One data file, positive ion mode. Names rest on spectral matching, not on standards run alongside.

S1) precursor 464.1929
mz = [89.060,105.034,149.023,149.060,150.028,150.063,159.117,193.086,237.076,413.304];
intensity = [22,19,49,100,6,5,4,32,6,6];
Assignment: Likely formula C23H26O9 ([M+NH4]+, ion C23H30NO9+). Class: Benzene and substituted derivatives. Confidence 0.97. Retention 231 s.
Structure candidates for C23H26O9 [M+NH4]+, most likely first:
  O=C(OCCOCCOC(=O)c1ccccc1C(=O)OCCOCCO)c1ccccc1 (in silico): 0.23
  other: 0.77
Assigned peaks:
  89.060 C4H9O2+
  105.034 C7H5O+
  149.023 C8H5O3+
  149.060 C9H9O2+
  159.117 C12H15+
  193.086 C11H13O3+
  237.076 C12H13O5+

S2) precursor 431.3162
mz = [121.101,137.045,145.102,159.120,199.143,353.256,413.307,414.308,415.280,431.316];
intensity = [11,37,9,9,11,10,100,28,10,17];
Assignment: Ion formula C27H43O4+; adduct and structure open. Confidence 1.00. Retention 249 s.
Assigned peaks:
  121.101 C9H13+
  145.102 C11H13+
  413.307 C27H41O3+
  431.316 C27H43O4+ (precursor)

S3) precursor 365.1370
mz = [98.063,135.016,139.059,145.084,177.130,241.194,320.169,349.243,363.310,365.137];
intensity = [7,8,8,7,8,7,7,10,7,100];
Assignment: Not annotated. Retention 257 s.

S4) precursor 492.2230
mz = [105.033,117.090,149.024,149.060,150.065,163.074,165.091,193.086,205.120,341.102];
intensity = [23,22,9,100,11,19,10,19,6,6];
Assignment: Likely formula C25H30O9 ([M+NH4]+, ion C25H34NO9+). Class: Benzene and substituted derivatives. Confidence 0.90. Retention 261 s.
Assigned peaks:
  117.090 C6H13O2+
  149.024 C8H5O3+
  149.060 C9H9O2+
  165.091 C10H13O2+
  193.086 C11H13O3+

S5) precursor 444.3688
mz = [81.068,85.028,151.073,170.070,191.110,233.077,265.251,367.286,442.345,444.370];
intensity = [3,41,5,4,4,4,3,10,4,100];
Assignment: Ion formula C25H50NO5+; adduct and structure open. Confidence 0.94. Retention 269 s.
Assigned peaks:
  85.028 C4H5O2+
  367.286 C22H39O4+
  444.370 C25H50NO5+ (precursor)

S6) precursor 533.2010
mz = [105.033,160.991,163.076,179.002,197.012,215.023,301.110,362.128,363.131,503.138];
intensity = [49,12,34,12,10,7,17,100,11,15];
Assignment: Unassigned. Retention 324 s.

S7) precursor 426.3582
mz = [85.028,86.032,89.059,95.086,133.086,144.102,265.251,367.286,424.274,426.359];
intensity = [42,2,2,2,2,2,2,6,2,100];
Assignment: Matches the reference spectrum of CAR 18:1: C25H47NO4, ion [M+H]+. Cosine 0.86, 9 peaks. Retention 332 s.
Assigned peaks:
  85.028 C4H5O2+
  95.086 C7H11+
  144.102 C7H14NO2+
  367.286 C22H39O4+
  426.359 C25H48NO4+ (precursor)

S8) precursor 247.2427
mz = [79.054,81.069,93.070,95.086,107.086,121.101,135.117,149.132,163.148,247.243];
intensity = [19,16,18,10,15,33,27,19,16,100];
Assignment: Ion formula C18H31+; adduct and structure open. Confidence 1.00. Retention 352 s.
Assigned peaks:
  79.054 C6H7+
  81.069 C6H9+
  93.070 C7H9+
  95.086 C7H11+
  107.086 C8H11+
  121.101 C9H13+
  135.117 C10H15+
  149.132 C11H17+
  163.148 C12H19+
  247.243 C18H31+ (precursor)

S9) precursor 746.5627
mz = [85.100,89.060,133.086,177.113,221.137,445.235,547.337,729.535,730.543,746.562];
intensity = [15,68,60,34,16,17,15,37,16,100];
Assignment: Likely formula C37H76O13 ([M+NH4]+, ion C37H80NO13+). Class: Organooxygen compounds. Confidence 0.94. Retention 373 s.
Structure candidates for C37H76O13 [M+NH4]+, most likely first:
  CCCCCCCCCCCCCOCCOCCOCCOCCOCCOCCOCCOCCOCCOCCOCCOCCO: 0.34
  CC(C)CCCCCCCCCCOCCOCCOCCOCCOCCOCCOCCOCCOCCOCCOCCOCCO: 0.06
  other: 0.60
Assigned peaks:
  85.100 C6H13+
  89.060 C4H9O2+
  133.086 C6H13O3+
  177.113 C8H17O4+
  729.535 C37H77O13+
  746.562 C37H80NO13+ (precursor)

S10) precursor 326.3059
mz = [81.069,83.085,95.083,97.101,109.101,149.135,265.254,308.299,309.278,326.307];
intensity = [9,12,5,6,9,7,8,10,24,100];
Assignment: Ion formula C20H40NO2+; adduct and structure open. Confidence 1.00. Retention 384 s.
Assigned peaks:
  81.069 C6H9+
  83.085 C6H11+
  97.101 C7H13+
  109.101 C8H13+
  265.254 C18H33O+
  309.278 C20H37O2+
  326.307 C20H40NO2+ (precursor)

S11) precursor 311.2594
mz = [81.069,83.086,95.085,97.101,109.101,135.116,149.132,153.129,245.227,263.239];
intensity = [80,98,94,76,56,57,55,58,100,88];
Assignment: Ion formula C19H35O3+; adduct and structure open. Confidence 1.00. Retention 409 s.
Structure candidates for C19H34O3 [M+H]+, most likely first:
  hydroxymethyl (9Z,12Z)-octadeca-9,12-dienoate, CCCCCC=CCC=CCCCCCCCC(=O)OCO: 0.19
  methyl (9Z,12Z)-octadeca-9,12-dieneperoxoate, CCCCCC=CCC=CCCCCCCCC(=O)OOC: 0.04
  other: 0.77
Assigned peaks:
  81.069 C6H9+
  83.086 C6H11+
  95.085 C7H11+
  97.101 C7H13+
  109.101 C8H13+
  149.132 C11H17+
  245.227 C18H29+

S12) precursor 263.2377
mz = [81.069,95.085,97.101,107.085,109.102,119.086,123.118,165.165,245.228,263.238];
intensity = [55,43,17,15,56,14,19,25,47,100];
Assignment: Ion formula C18H31O+; adduct and structure open. Possibly formed in the source. Confidence 0.99. Retention 410 s.
Assigned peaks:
  81.069 C6H9+
  95.085 C7H11+
  97.101 C7H13+
  107.085 C8H11+
  109.102 C8H13+
  119.086 C9H11+
  165.165 C12H21+
  263.238 C18H31O+ (precursor)

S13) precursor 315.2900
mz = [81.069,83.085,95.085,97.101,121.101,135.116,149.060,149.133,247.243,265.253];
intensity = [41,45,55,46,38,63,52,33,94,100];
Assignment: Likely formula C19H38O3 ([M+H]+, ion C19H39O3+). Confidence 0.95. Retention 412 s.
Assigned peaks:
  81.069 C6H9+
  83.085 C6H11+
  95.085 C7H11+
  97.101 C7H13+
  121.101 C9H13+
  149.133 C11H17+
  247.243 C18H31+
  265.253 C18H33O+

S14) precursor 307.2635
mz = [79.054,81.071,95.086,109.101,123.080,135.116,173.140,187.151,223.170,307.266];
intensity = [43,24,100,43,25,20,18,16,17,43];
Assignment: Ion formula C20H35O2+; adduct and structure open. Confidence 1.00. Retention 424 s.
Assigned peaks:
  79.054 C6H7+
  81.071 C6H9+
  95.086 C7H11+
  109.101 C8H13+
  123.080 C8H11O+
  135.116 C10H15+
  223.170 C14H23O2+
  307.266 C20H35O2+ (precursor)

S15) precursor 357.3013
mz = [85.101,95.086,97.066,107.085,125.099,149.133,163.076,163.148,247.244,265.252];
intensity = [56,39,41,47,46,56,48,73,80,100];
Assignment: Ion formula C21H41O4+; adduct and structure open. Confidence 0.99. Retention 429 s.
Assigned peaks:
  85.101 C6H13+
  95.086 C7H11+
  97.066 C6H9O+
  107.085 C8H11+
  149.133 C11H17+
  163.148 C12H19+
  265.252 C18H33O+

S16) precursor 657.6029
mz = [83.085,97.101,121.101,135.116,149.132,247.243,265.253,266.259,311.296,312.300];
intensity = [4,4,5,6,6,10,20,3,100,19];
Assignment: Ion formula C40H81O6+; adduct and structure open. Class: Fatty Acyls. Confidence 0.99. Retention 435 s.
Assigned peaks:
  83.085 C6H11+
  97.101 C7H13+
  121.101 C9H13+
  149.132 C11H17+
  247.243 C18H31+
  265.253 C18H33O+
  311.296 C20H39O2+

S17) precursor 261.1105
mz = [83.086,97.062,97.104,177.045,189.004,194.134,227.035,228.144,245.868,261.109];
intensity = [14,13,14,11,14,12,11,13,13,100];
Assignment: Not annotated. Retention 444 s.

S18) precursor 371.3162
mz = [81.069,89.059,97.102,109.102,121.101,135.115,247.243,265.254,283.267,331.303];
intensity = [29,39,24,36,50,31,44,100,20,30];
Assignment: Ion formula C22H43O4+; adduct and structure open. Confidence 0.96. Retention 448 s.
Assigned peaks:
  97.102 C7H13+
  109.102 C8H13+
  121.101 C9H13+
  265.254 C18H33O+

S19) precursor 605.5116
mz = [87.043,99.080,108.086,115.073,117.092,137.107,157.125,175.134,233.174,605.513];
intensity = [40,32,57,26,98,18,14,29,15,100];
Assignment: Ion formula C36H70NaO5+; adduct and structure open. Another ion of the same compound would help confirm this. Confidence 0.94. Retention 569 s.
Assigned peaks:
  87.043 C4H7O2+
  99.080 C6H11O+
  117.092 C6H13O2+
  233.174 C12H25O4+
  605.513 C36H70NaO5+ (precursor)

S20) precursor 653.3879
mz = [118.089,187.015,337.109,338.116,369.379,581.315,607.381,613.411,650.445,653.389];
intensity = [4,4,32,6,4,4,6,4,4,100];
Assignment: Unknown. Retention 571 s.

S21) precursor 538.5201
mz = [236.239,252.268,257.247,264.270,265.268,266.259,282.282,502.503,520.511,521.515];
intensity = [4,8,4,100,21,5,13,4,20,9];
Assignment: [M+H]+ of C34H67NO3. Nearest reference: Cer 18:1;O2/16:0; the fit is partial. Double-bond positions are not determined. Retention 588 s.
Assigned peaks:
  252.268 C17H34N+
  264.270 C18H34N+
  520.511 C34H66NO2+

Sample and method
Source: Homo sapiens
MS platform: maXis
Clinical group: rotavirus vaccine responder
Recent antibiotic use: <1 week
Material: stool
Extract: ethanol extraction
Project: CMI - UVA Fecal Metabolomics 10.11.2018
MassIVE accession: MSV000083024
